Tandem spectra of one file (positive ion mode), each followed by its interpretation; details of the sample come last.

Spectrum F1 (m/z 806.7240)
(806.7204, 16) [C50H96NO6+ precursor],
(747.4809, 22),
(684.2427, 7),
(632.3940, 6),
(589.5170, 23) [C38H69O4+],
(575.4996, 25),
(562.4971, 14),
(561.4890, 40),
(549.4769, 7),
(548.4716, 19),
(547.4683, 44),
(535.4707, 16) [C34H63O4+],
(534.4562, 7),
(533.4562, 23) [C34H61O4+],
(521.4559, 20) [C33H61O4+],
(519.4340, 16),
(510.4365, 6),
(509.4542, 100) [C32H61O4+],
(507.4347, 18),
(309.2011, 6),
(263.2350, 13),
(184.0736, 24),
(146.9807, 9),
(119.0856, 6) [C9H11+],
(86.0949, 9),
(74.0954, 9) [C4H12N+],
(74.0701, 7),
(71.0843, 6)
Call: Lipid: TG 47:2 (C50H92O6, [M+NH4]+).

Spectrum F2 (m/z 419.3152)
(373.1638, 4),
(368.7983, 5),
(339.2856, 2),
(323.8074, 4),
(307.9883, 2),
(279.8140, 3),
(278.8072, 8),
(277.8391, 4),
(275.8794, 3),
(233.1923, 3),
(163.9130, 6),
(149.0229, 85) [C8H5O3+],
(88.9763, 2),
(85.1015, 35) [C6H13+],
(71.0860, 100) [C5H11+],
(57.0701, 41) [C4H9+],
(43.0544, 15) [C3H7+]
Call: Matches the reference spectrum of Bis(3,5,5-trimethylhexyl) phthalate. Formula C26H42O4, ion [M+H]+, structure CC(C)(C)CC(C)CCOC(=O)c1ccccc1C(=O)OCCC(C)CC(C)(C)C. Regioisomers cannot be ruled out by MS2.

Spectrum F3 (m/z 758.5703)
(758.5663, 47) [C42H81NO8P+ precursor],
(355.0677, 3),
(184.0724, 100) [C5H15NO4P+],
(86.0596, 3),
(64.9760, 3)
Call: [M+H]+ of PC 34:2, C42H80NO8P (rule-based lipid annotation).

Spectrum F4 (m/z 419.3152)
(360.2692, 8),
(354.8226, 3),
(325.8506, 4),
(323.8532, 3),
(319.1913, 2),
(312.8083, 6),
(287.0440, 3),
(228.9218, 3),
(211.9282, 5),
(149.0223, 88) [C8H5O3+],
(127.1458, 4),
(122.9564, 5),
(122.1047, 4),
(85.1015, 29) [C6H13+],
(71.0857, 100) [C5H11+],
(64.9765, 7),
(57.0704, 51) [C4H9+],
(46.0661, 3),
(43.0545, 26) [C3H7+],
(41.0382, 4)
Call: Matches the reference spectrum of Bis(3,5,5-trimethylhexyl) phthalate. Formula C26H42O4, ion [M+H]+, structure CC(CCOC(=O)c1ccccc1C(=O)OCCC(C)CC(C)(C)C)CC(C)(C)C. The spectrum does not separate it from Maxacalcitol (C=C1C(=CC=C2CCCC3(C)C2CCC3C(C)OCCC(C)(C)O)CC(O)CC1O).

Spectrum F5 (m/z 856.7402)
(856.7390, 37) [C54H98NO6+ precursor],
(839.7110, 29) [C54H95O6+ loss of NH3],
(839.6300, 9),
(741.5966, 13),
(728.5950, 10),
(668.5221, 7),
(632.4730, 8),
(599.5023, 27) [C39H67O4+],
(597.4870, 24) [C39H65O4+],
(591.4387, 8),
(576.5029, 14),
(573.4858, 10) [C37H65O4+],
(571.4570, 19) [C36H61NO4+•],
(562.4868, 8),
(561.4843, 18) [C36H65O4+],
(560.4730, 15),
(559.4725, 100) [C36H63O4+],
(441.3686, 16),
(275.1955, 13),
(263.2316, 13),
(261.2186, 26),
(221.1515, 18),
(163.1476, 10) [C12H19+],
(135.1141, 13),
(133.0985, 7),
(109.1017, 9) [C8H13+],
(95.0847, 13) [C7H11+],
(68.0569, 20)
Call: triacylglycerol; TG 51:5; C54H94O6; [M+NH4]+. Only the total of carbons and double bonds is known.

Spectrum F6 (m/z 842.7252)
(842.7159, 34) [C53H96NO6+ precursor],
(825.6997, 5),
(577.5135, 3),
(576.5027, 17),
(575.5018, 100) [C37H67O4+],
(573.4863, 5) [C37H65O4+],
(571.4722, 6) [C37H63O4+],
(569.4528, 23) [C37H61O4+],
(546.4674, 3),
(545.4529, 12),
(543.4398, 4) [C35H59O4+],
(521.4531, 10),
(519.4323, 3),
(319.2625, 4),
(313.2705, 4),
(287.2337, 5),
(233.1879, 18),
(177.1610, 3),
(159.1131, 4),
(149.1311, 4),
(145.0982, 3),
(137.1319, 4) [C10H17+],
(135.1157, 6) [C10H15+],
(134.1031, 3),
(133.1017, 9) [C10H13+],
(109.0964, 3),
(69.0705, 5) [C5H9+],
(40.9615, 4)
Call: Lipid: TG 50:5 (C53H92O6, [M+NH4]+).

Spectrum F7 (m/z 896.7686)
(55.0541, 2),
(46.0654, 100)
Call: Composition C57H102NO6+; not identified further.

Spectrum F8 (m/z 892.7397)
(875.7054, 22),
(824.6838, 79) [C53H92O6+•],
(647.4995, 29) [C43H67O4+],
(619.4598, 17) [C40H61NO4+•],
(597.4846, 19) [C39H65O4+],
(595.4724, 34) [C39H63O4+],
(591.4973, 23) [C37H67O5+],
(589.4832, 15) [C37H65O5+],
(573.4807, 18),
(572.4738, 28),
(571.4735, 100) [C40H61NO+•],
(547.4744, 79) [C38H61NO+•],
(313.2701, 19),
(311.2469, 25),
(287.2383, 20),
(285.2412, 42) [C17H33O3+],
(269.2253, 19) [C20H29+],
(227.1745, 25),
(203.1794, 28) [C15H23+],
(191.1779, 13),
(161.1319, 36) [C12H17+],
(135.1155, 17),
(123.1147, 13),
(119.0858, 14) [C9H11+],
(109.1000, 19) [C8H13+],
(81.0695, 19) [C6H9+],
(67.0536, 14) [C5H7+],
(64.9762, 17)
Call: Composition C57H98NO6+; not identified further.

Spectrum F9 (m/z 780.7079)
(780.7003, 21) [C48H94NO6+ precursor],
(721.4787, 33),
(597.4890, 8),
(577.5135, 6),
(564.5049, 12),
(563.5009, 74) [C36H67O4+],
(550.4860, 10),
(549.4903, 26),
(537.4847, 10) [C34H65O4+],
(535.4691, 97) [C34H63O4+],
(522.4551, 9),
(521.4532, 100) [C33H61O4+],
(509.4555, 24) [C32H61O4+],
(508.8894, 10),
(508.4407, 11),
(507.4402, 67) [C32H59O4+],
(496.4458, 10),
(495.4414, 67) [C31H59O4+],
(482.4290, 17),
(481.4219, 96),
(146.9802, 33),
(123.1153, 7),
(118.1239, 7),
(95.0841, 13),
(85.0990, 6),
(81.0697, 13) [C6H9+],
(74.0964, 17),
(71.0842, 9)
Call: Composition C48H94NO6+; not identified further.

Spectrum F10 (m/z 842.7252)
(842.7178, 26) [C53H96NO6+ precursor],
(825.6938, 9) [C53H93O6+ loss of NH3],
(598.4826, 7) [C38H64NO4+],
(597.4825, 25),
(577.5184, 11) [C37H69O4+],
(575.5032, 11) [C37H67O4+],
(570.4629, 4),
(569.4528, 18),
(543.4425, 6),
(524.4754, 8),
(523.4698, 100) [C33H63O4+],
(521.4530, 9),
(495.4397, 6) [C31H59O4+],
(313.2703, 15),
(285.2371, 8),
(285.2191, 12),
(269.2215, 4),
(267.2095, 13) [C20H27+],
(232.1801, 4),
(201.1632, 7) [C15H21+],
(189.1642, 5) [C14H21+],
(177.1629, 6) [C13H21+],
(173.1318, 7) [C13H17+],
(125.0968, 5) [C8H13O+],
(95.0863, 7) [C7H11+],
(83.0858, 4),
(81.0706, 5) [C6H9+],
(67.0527, 7)
Call: Lipid: TG 50:5 (C53H92O6, [M+NH4]+).

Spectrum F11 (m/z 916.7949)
(916.8000, 19) [C57H106NO7+ precursor],
(900.7738, 11) [C57H104O7+•],
(899.7651, 40) [C57H103O7+ loss of NH3],
(881.7594, 21) [C57H101O6+ loss of H2O + NH3],
(643.5320, 10),
(619.5279, 44) [C39H71O5+],
(618.5075, 13) [C38H68NO5+],
(617.5150, 100) [C39H69O5+],
(615.4932, 31),
(605.5501, 15) [C39H73O4+],
(603.5234, 9),
(602.5151, 24) [C38H68NO4+],
(601.5175, 82) [C39H69O4+],
(599.5052, 21),
(494.3871, 10),
(493.3695, 11),
(475.3741, 17),
(339.2876, 19) [C21H39O3+],
(337.2673, 14),
(317.2058, 50),
(277.2144, 74),
(263.2373, 24) [C18H31O+],
(223.1656, 11),
(151.1094, 13),
(116.0697, 14),
(81.0710, 16),
(46.0647, 13),
(40.9611, 10)
Call: Composition C57H106NO7+; not identified further. Class: Glycerolipids.

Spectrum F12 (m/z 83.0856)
(83.0832, 21),
(56.0494, 56),
(55.0541, 54) [C4H7+ loss of C2H4],
(53.9397, 22),
(43.0542, 41) [C3H7+ loss of C3H4],
(42.0665, 4),
(42.0338, 15),
(41.0387, 100) [C3H5+ loss of C3H6]
Call: Composition C6H11+; not identified further.

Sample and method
Sample origin: Homo sapiens
Mass spectrometer: 6545 Q-TOF LC/MS
Study design: The study tests how chromatographic conditions affect compound identification in untargeted metabolomics of human samples. HILIC and reversed-phase LC were compared while varying injection volume, sample dilution, gradient length and iterative acquisition.
Data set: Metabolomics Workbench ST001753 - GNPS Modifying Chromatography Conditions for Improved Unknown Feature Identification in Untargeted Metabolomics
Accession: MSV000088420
